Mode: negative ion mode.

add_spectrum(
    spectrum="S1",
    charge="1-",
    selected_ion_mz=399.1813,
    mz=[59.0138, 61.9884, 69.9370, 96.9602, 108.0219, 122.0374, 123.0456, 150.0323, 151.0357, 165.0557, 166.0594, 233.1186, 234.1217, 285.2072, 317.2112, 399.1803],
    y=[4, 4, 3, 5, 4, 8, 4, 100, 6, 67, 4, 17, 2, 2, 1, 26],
    ion=["", "", "", "", "", "", "", "C8H6O3-•", "", "C9H9O3-", "", "C14H17O3-", "", "", "", "precursor"]
)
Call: Tentative composition C23H27O6-. CE 27.5.

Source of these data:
Source given for the study: Laurus nobilis
Mass spectrometer: Q Exactive
Title: Reference metabolome of Laurus nobilis, several tissues, redundant spectra removed
